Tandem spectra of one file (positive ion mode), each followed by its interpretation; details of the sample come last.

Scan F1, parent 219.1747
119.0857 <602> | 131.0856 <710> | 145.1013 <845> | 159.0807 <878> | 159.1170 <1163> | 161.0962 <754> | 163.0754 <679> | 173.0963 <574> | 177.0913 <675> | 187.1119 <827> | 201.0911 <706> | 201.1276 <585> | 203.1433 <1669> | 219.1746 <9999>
Peaks explained: 203.1433 C14H19O+, 159.1170 C12H15+, 145.1013 C11H13+. Composition C15H23O+; not identified further. RT = 8.1 min

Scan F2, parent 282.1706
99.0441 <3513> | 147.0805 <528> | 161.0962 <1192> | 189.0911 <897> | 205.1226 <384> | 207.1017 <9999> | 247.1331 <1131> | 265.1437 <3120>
Peaks explained: 265.1437 C15H21O4+, 207.1017 C12H15O3+, 161.0962 C11H13O+, 99.0441 C5H7O2+. Likely formula C15H20O4 ([M+NH4]+, ion C15H24NO4+). RT = 7.9 min

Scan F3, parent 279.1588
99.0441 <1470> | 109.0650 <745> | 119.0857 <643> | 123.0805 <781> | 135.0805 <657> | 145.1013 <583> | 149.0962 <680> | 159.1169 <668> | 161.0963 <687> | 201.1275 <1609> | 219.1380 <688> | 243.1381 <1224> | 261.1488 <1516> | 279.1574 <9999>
Peaks explained: 261.1488 C16H21O3+, 201.1275 C14H17O+. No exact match. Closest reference: artemisinin, CC1CCC2C(C)C(=O)OC3OC4(C)CCC1C32OO4 ([M+H-H2O]+ 265.1434), shifted by +14.0157 (+CH2). (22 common, 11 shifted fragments) Ion formula C16H23O4+. Treat the relationship as a lead only. RT = 7.6 min

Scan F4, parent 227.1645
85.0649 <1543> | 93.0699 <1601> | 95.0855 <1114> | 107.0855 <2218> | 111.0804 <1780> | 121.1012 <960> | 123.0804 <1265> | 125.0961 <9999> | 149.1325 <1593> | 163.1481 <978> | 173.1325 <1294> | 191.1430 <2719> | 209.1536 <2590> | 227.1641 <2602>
Assigned ions: 209.1536 C13H21O2+, 191.1430 C13H19O+, 107.0855 C8H11+. Composition C13H23O3+; not identified further. RT = 7.6 min

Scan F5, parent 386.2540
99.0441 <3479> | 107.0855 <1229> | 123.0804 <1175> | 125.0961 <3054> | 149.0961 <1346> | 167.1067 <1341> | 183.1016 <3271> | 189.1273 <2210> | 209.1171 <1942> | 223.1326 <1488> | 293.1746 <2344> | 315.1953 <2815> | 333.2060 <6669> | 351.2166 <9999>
Peaks explained: 351.2166 C20H31O5+, 333.2060 C20H29O4+, 315.1953 C20H27O3+, 293.1746 C17H25O4+, 183.1016 C10H15O3+, 99.0441 C5H7O2+. Best ion formula, uncertain: C20H36NO6+. RT = 7.4 min

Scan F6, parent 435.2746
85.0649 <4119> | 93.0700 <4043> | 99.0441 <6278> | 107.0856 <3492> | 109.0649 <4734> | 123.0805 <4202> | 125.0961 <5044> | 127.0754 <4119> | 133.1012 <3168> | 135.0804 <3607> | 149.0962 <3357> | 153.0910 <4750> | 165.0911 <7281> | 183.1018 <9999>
Fragment formulas: 183.1018 C10H15O3+, 165.0911 C10H13O2+, 153.0910 C9H13O2+, 99.0441 C5H7O2+. Composition C25H39O6+; not identified further. RT = 8.1 min

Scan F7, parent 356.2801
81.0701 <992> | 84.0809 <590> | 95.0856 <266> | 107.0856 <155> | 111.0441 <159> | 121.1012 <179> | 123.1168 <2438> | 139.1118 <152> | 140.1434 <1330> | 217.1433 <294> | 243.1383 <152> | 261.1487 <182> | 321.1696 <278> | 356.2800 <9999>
Fragments: 140.1434 C9H18N+, 123.1168 C9H15+, 81.0701 C6H9+. Likely formula C20H37NO4 ([M+H]+, ion C20H38NO4+). Class: Fatty Acyls. RT = 7.7 min

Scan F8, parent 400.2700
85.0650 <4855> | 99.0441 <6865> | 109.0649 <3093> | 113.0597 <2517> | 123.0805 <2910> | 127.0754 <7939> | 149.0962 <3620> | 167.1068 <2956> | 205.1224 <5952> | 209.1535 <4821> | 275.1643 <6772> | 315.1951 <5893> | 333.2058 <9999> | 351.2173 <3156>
Peaks explained: 333.2058 C20H29O4+, 127.0754 C7H11O2+. Likely formula C21H34O6 ([M+NH4]+, ion C21H38NO6+). RT = 7.9 min

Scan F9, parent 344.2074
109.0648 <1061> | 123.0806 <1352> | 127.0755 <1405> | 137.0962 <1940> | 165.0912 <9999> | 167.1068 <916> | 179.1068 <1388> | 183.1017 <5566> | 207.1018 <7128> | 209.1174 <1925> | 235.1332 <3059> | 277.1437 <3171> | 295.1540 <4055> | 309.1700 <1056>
Fragments: 295.1540 C16H23O5+, 277.1437 C16H21O4+, 235.1332 C14H19O3+, 183.1017 C10H15O3+, 165.0912 C10H13O2+, 137.0962 C9H13O+. Likely formula C17H26O6 ([M+NH4]+, ion C17H30NO6+). RT = 7.7 min

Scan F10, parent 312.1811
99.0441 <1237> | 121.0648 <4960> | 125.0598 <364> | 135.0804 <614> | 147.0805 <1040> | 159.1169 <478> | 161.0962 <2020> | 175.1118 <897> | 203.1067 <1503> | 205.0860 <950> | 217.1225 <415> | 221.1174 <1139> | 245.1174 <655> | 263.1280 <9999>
Fragment formulas: 263.1280 C15H19O4+, 121.0648 C8H9O+. Composition C16H26NO5+; not identified further. RT = 8.0 min

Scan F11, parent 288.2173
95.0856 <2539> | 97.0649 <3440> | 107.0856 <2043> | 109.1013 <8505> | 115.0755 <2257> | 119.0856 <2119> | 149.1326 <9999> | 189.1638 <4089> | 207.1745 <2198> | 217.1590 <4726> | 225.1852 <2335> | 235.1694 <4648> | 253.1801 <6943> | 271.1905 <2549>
Composition C15H30NO4+; not identified further. RT = 7.9 min

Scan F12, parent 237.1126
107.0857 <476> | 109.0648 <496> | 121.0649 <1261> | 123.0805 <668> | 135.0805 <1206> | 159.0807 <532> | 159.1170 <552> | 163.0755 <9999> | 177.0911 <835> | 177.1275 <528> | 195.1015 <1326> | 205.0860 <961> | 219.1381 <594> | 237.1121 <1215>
Main product ions: 195.1015 C11H15O3+, 163.0755 C10H11O2+, 121.0649 C8H9O+. Composition C13H17O4+; not identified further. RT = 8.1 min

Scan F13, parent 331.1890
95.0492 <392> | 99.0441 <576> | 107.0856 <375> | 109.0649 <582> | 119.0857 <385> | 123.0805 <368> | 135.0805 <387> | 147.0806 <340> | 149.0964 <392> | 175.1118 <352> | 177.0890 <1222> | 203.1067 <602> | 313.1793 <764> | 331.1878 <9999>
Composition C18H28NaO4+; not identified further. Another ion of the same compound would help confirm this. RT = 7.9 min

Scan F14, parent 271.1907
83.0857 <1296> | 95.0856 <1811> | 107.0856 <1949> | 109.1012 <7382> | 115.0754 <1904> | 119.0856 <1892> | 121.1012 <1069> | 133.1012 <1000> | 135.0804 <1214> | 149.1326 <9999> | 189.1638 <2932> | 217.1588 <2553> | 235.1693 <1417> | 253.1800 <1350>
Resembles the [M+H]+ spectrum of Verrucarol (CC1=CC2OC3CC(O)C(C)(C2(CO)CC1)C31CO1, m/z 267.1591); the precursor differs by +H4. 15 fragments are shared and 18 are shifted. Formula C15H26O4, [M+H]+. The formula is firmer than the structure. Co-elutes with F11, which gives this ion as a fragment: possibly formed in the source. RT = 7.8 min

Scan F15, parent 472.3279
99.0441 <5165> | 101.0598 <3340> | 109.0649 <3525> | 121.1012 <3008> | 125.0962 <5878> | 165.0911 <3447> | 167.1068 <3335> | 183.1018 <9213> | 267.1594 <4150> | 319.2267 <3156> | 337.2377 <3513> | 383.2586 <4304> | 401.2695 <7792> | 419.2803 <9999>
Peaks explained: 419.2803 C25H39O5+, 183.1018 C10H15O3+. Likely formula C25H42O7 ([M+NH4]+, ion C25H46NO7+). RT = 8.0 min

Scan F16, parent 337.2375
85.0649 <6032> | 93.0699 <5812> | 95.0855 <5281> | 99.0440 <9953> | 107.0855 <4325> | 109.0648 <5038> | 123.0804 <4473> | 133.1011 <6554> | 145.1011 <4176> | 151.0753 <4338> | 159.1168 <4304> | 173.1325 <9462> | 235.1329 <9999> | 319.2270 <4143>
Main product ions: 235.1329 C14H19O3+, 173.1325 C13H17+, 99.0440 C5H7O2+. Composition C20H33O4+; not identified further. RT = 7.5 min

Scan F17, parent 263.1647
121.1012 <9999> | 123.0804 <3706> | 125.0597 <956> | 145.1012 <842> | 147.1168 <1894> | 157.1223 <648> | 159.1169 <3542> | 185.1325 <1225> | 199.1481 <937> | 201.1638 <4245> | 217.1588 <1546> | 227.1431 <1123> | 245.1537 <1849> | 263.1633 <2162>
Fragment formulas: 201.1638 C15H21+, 159.1169 C12H15+. Composition C16H23O3+; not identified further. RT = 8.1 min

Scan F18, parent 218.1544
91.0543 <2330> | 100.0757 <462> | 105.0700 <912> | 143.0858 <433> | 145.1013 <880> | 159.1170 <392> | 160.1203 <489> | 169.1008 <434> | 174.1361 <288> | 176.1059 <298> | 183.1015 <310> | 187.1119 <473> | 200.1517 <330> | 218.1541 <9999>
Main product ions: 145.1013 C11H13+, 105.0700 C8H9+, 91.0543 C7H7+. Composition C14H20NO+; not identified further. RT = 7.6 min

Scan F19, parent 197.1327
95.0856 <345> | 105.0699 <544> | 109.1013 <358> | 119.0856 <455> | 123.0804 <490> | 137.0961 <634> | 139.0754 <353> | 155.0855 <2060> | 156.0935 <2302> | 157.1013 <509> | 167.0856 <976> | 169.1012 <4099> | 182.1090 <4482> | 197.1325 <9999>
Main product ions: 169.1012 C13H13+, 167.0856 C13H11+, 157.1013 C12H13+, 155.0855 C12H11+, 119.0856 C9H11+, 105.0699 C8H9+. Composition C15H17+; not identified further. RT = 7.6 min

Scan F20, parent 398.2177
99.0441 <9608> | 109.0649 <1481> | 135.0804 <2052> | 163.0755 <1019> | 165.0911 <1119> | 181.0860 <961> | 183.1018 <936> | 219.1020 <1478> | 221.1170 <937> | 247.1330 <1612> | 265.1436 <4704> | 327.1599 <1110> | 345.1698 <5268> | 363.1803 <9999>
Likely formula C20H28O7 ([M+NH4]+, ion C20H32NO7+). RT = 7.6 min

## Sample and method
Source given for the study: environmental samples
Mass spectrometer: Q Exactive
Preparation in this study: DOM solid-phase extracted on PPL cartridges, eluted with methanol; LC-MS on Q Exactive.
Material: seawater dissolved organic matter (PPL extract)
Extract: PPL solid-phase extraction, methanol
Setting: water depth 10 m
Project: DOM - Patagonia Fjord
Tags: DOM, non-targted metabolomics, Sea water, Patagonia
